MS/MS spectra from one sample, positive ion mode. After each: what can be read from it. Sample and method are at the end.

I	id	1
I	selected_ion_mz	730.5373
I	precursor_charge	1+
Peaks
60.082: 3.4
86.097: 20.3 "C5H12N+"
125.000: 17.1 "C2H6O4P+"
184.073: 100.0 "C5H15NO4P+"
730.538: 3.4 "C40H77NO8P+ precursor"
Assignment: Level 3: PC 32:2 | C40H76NO8P | [M+H]+. RT = 11.3 min CE 40.

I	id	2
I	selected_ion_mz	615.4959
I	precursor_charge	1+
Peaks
55.055: 2.0 "C4H7+"
67.055: 4.9 "C5H7+"
69.071: 2.9 "C5H9+"
79.055: 2.6 "C6H7+"
81.070: 6.7 "C6H9+"
93.070: 3.2 "C7H9+"
95.086: 4.7 "C7H11+"
107.086: 2.1 "C8H11+"
109.102: 2.4 "C8H13+"
119.086: 1.8 "C9H11+"
121.101: 1.6 "C9H13+"
133.101: 1.5 "C10H13+"
300.959: 3.6
615.493: 100.0 "C39H67O5+ precursor"
Assignment: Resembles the [M+H]+ spectrum of DG 36:6 (m/z 613.4827); the precursor differs by +H2. Likely C39H66O5, observed as [M+H]+. Most simply two more hydrogens (a reduced form), position undetermined. Treat the relationship as a lead only. RT = 11.3 min CE 40.

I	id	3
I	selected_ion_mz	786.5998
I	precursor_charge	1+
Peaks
60.082: 3.9
71.074: 2.1
86.097: 22.1 "C5H12N+"
125.000: 17.8 "C2H6O4P+"
184.073: 100.0 "C5H15NO4P+"
185.077: 3.4
Assignment: phosphatidylcholine; PC 36:2; C44H84NO8P; [M+H]+. RT = 11.4 min CE 40.

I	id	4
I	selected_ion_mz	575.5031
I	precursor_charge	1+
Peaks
55.055: 8.1 "C4H7+"
57.071: 20.8 "C4H9+"
67.055: 29.6 "C5H7+"
69.071: 9.5 "C5H9+"
71.086: 13.8 "C5H11+"
79.055: 8.3 "C6H7+"
81.070: 33.1 "C6H9+"
83.086: 8.8 "C6H11+"
85.102: 8.3 "C6H13+"
93.070: 6.7 "C7H9+"
95.086: 29.2 "C7H11+"
109.102: 12.8 "C8H13+"
123.117: 6.2 "C9H15+"
575.504: 100.0 "C37H67O4+ precursor"
Assignment: The ion is C37H67O4+. Likely class: Glycerolipids. Confidence 1.00. RT = 11.4 min CE 40.

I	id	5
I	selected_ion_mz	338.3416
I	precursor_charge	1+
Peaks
55.055: 68.9 "C4H7+"
57.034: 32.3 "C3H5O+"
57.071: 47.4 "C4H9+"
67.055: 58.7 "C5H7+"
69.071: 96.3 "C5H9+"
71.086: 23.2 "C5H11+"
81.070: 69.4 "C6H9+"
83.086: 77.7 "C6H11+"
93.070: 26.4 "C7H9+"
95.086: 69.4 "C7H11+"
97.102: 48.8 "C7H13+"
109.102: 30.2 "C8H13+"
121.101: 24.2 "C9H13+"
338.341: 100.0 "C22H44NO+ precursor"
Assignment: [M+H]+ of FA 22:1 amide, C22H43NO; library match, given at the level the spectrum supports. RT = 11.4 min CE 40.

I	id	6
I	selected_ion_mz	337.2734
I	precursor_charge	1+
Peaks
55.055: 15.9 "C4H7+"
57.034: 10.2 "C3H5O+"
67.055: 27.4 "C5H7+"
69.071: 16.9 "C5H9+"
79.055: 7.4 "C6H7+"
81.070: 32.7 "C6H9+"
83.086: 9.9 "C6H11+"
93.070: 7.7 "C7H9+"
95.086: 25.8 "C7H11+"
109.102: 11.9 "C8H13+"
121.101: 5.2 "C9H13+"
123.117: 5.4 "C9H15+"
323.227: 6.7
337.274: 100.0 "C21H37O3+ precursor"
Assignment: The ion is C21H37O3+. Possibly formed in the source. Confidence 1.00. RT = 11.3 min CE 40.

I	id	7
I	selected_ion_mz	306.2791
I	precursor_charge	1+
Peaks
55.055: 4.2 "C4H7+"
67.055: 5.3 "C5H7+"
69.071: 4.6 "C5H9+"
79.055: 1.1 "C6H7+"
81.070: 4.2 "C6H9+"
83.086: 1.5 "C6H11+"
85.053: 1.1
93.070: 1.2 "C7H9+"
95.086: 3.3 "C7H11+"
98.060: 8.7 "C5H8NO+"
109.102: 1.2 "C8H13+ loss of C12H23NO"
112.076: 1.4 "C6H10NO+ loss of C14H26"
216.019: 1.3
306.279: 100.0 "C20H36NO+ precursor"
Assignment: The ion is C20H36NO+. Possibly formed in the source. Confidence 0.99. RT = 11.3 min CE 40.

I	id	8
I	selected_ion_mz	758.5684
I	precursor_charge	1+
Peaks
60.081: 3.5
86.097: 19.9 "C5H12N+"
125.000: 16.7 "C2H6O4P+"
184.073: 100.0 "C5H15NO4P+"
758.570: 3.1 "C42H81NO8P+ precursor"
Assignment: Fragments are those of a phosphatidylcholine. Mass fits PC 34:2, C42H80NO8P, as [M+H]+. Sum composition; the individual chains are not resolved. RT = 11.4 min CE 40.

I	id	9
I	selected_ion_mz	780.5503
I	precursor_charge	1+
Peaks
57.071: 13.8 "C4H9+"
67.055: 17.6 "C5H7+"
71.074: 9.2
71.086: 9.5 "C5H11+"
81.070: 20.2 "C6H9+"
86.097: 64.1 "C5H12N+"
95.086: 17.6 "C7H11+"
109.101: 7.4 "C8H13+"
146.982: 100.0 "C2H5NaO4P+"
300.955: 7.0
575.504: 6.8
597.486: 54.1
721.478: 53.0 "C39H71NaO8P+ loss of C3H9N"
780.550: 64.6 "C42H80NNaO8P+ precursor"
Assignment: The ion is C42H80NNaO8P+. Likely class: Glycerophospholipids. Confidence 0.96. RT = 11.4 min CE 40.

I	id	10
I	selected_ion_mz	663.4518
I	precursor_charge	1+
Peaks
57.071: 51.0
91.055: 6.5
147.117: 9.4
251.048: 18.2
300.980: 12.8
327.079: 100.0 "C18H16O4P+"
383.141: 73.3 "C22H24O4P+"
439.203: 94.9 "C26H32O4P+"
495.265: 57.6 "C30H40O4P+ loss of C12H24"
551.328: 80.0 "C34H48O4P+ loss of C8H16"
552.330: 9.2
575.390: 16.4
607.391: 78.3 "C38H56O4P+ loss of C4H8"
608.390: 6.4
Assignment: Formula C42H63O4P, ion [M+H]+. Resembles Tris(2,4-di-tert-butylphenyl)phosphate (CC(C)(C)c1ccc(OP(=O)(Oc2ccc(C(C)(C)C)cc2C(C)(C)C)Oc2ccc(C(C)(C)C)cc2C(C)(C)C)c(C(C)(C)C)c1) but not peak for peak; possibly an isomer. Compound class: Organic phosphoric acids and derivatives. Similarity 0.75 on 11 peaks. RT = 11.4 min CE 40.

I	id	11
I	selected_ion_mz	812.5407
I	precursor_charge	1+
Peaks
60.081: 3.7
86.097: 25.0 "C5H12N+"
98.984: 2.3
104.107: 2.6
125.000: 19.8 "C2H6O4P+"
184.073: 100.0 "C5H15NO4P+"
300.943: 2.1
300.987: 2.0
Assignment: The ion is C44H79NO10P+. Likely class: Glycerophospholipids. Confidence 0.97. RT = 11.4 min CE 40.

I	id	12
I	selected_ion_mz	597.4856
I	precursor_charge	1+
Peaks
67.055: 2.7 "C5H7+"
69.070: 0.8 "C5H9+"
79.055: 2.1 "C6H7+"
81.071: 3.1 "C6H9+"
91.055: 1.3 "C7H7+"
93.070: 2.3 "C7H9+"
95.086: 2.2 "C7H11+"
105.070: 0.8 "C8H9+"
107.086: 1.5 "C8H11+"
109.101: 1.0 "C8H13+"
121.101: 1.0 "C9H13+"
300.953: 1.8
317.248: 1.3 "C21H33O2+"
597.486: 100.0 "C37H66NaO4+ precursor"
Assignment: The ion is C37H66NaO4+. Another ion of the same compound would help confirm this. Confidence 0.98. RT = 11.3 min CE 40.

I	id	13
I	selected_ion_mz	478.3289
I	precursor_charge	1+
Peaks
55.055: 3.1 "C4H7+"
57.071: 7.5 "C4H9+"
71.074: 10.7
71.086: 4.6 "C5H11+"
86.097: 58.0 "C5H12N+"
90.977: 4.2
95.086: 4.4 "C7H11+"
98.985: 4.7 "H4O4P+"
125.000: 19.8 "C2H6O4P+"
163.016: 23.9 "C5H8O4P+"
184.073: 7.4 "C5H15NO4P+"
300.956: 3.7
419.256: 5.2 "C21H40O6P+ loss of C3H9N"
478.329: 100.0 "C24H49NO6P+ precursor"
Assignment: Lipid LPC 16:0 (C24H50NO7P, [M+H-H2O]+); chains and positions are not fixed. Confidence 0.93. RT = 11.3 min CE 40.

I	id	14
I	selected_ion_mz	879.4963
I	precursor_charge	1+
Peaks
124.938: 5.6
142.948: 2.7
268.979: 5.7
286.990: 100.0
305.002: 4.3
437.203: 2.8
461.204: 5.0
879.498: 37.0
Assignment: Unknown. RT = 11.4 min CE 40.

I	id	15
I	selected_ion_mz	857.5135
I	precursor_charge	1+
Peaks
67.055: 9.7 "C5H7+"
69.070: 2.8
71.086: 3.1
79.055: 2.7
81.071: 8.8 "C6H9+"
95.086: 7.3 "C7H11+"
109.102: 4.1 "C8H13+"
203.053: 4.8 "C6H12NaO6+"
265.008: 3.2
283.019: 100.0 "C6H13NaO9P+"
300.946: 3.3
575.503: 9.5
597.486: 8.1
857.511: 15.6 "C43H79NaO13P+ precursor"
Assignment: Ion C43H79NaO13P+, likely [M+Na]+ of C43H79O13P; structure open. Likely class: Glycerophospholipids. Confidence 0.98. RT = 11.4 min CE 40.

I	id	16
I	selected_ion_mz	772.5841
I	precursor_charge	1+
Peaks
60.081: 4.0
86.097: 21.6 "C5H12N+"
125.000: 16.7 "C2H6O4P+"
184.073: 100.0 "C5H15NO4P+"
300.952: 2.1
772.582: 4.6 "C43H83NO8P+ precursor"
Assignment: The ion is C43H83NO8P+. Likely class: Glycerophospholipids. Confidence 0.99. RT = 11.3 min CE 40.

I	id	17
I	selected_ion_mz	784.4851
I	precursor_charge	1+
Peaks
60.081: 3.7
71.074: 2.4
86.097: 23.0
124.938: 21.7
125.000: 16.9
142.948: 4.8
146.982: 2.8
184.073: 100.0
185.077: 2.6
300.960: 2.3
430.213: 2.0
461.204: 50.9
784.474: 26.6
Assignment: No annotation. RT = 11.4 min CE 40.

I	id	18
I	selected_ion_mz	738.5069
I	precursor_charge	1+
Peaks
55.055: 14.8
67.055: 46.2 "C5H7+"
79.055: 17.5 "C6H7+"
81.071: 35.4 "C6H9+"
93.070: 20.7 "C7H9+"
95.086: 41.9 "C7H11+"
107.086: 19.1 "C8H11+"
109.102: 15.7 "C8H13+"
162.956: 62.3
300.946: 30.0
300.993: 18.2
461.201: 17.2
597.485: 100.0
710.424: 14.7
Assignment: PE 36:5, C41H72NO8P, [M+H]+; phosphatidylethanolamine by its class-specific fragments. RT = 11.4 min CE 40.

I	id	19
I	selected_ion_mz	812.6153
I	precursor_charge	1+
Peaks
60.081: 3.4
71.074: 2.6
86.097: 23.2 "C5H12N+"
98.984: 2.1
104.108: 2.5
125.000: 19.3 "C2H6O4P+"
184.074: 100.0 "C5H15NO4P+"
185.077: 2.4
213.850: 6.2
213.876: 2.2
300.961: 2.2
812.604: 2.5
Assignment: PC 38:3, C46H86NO8P, [M+H]+; phosphatidylcholine by its class-specific fragments. RT = 11.4 min CE 40.

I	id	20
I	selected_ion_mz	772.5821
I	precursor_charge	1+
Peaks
60.081: 4.0
86.097: 22.2 "C5H12N+"
98.984: 2.6
125.000: 17.8 "C2H6O4P+"
139.015: 2.0
184.073: 100.0 "C5H15NO4P+"
198.089: 5.7 "C6H17NO4P+"
300.959: 3.8
772.586: 4.4 "C43H83NO8P+ precursor"
Assignment: The ion is C43H83NO8P+. Likely class: Glycerophospholipids. Confidence 0.99. RT = 11.4 min CE 40.

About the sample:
Sample origin: Triticum aestivum
Mass spectrometer: Thermo Q Exactive HF-X Orbitrap
Sample metadata: strain: Zhengmai 7698; method: positive polarity, C18; material: grain; extract: 80% methanol; sample source: wheat grains; cultivar: ZM7698
Project: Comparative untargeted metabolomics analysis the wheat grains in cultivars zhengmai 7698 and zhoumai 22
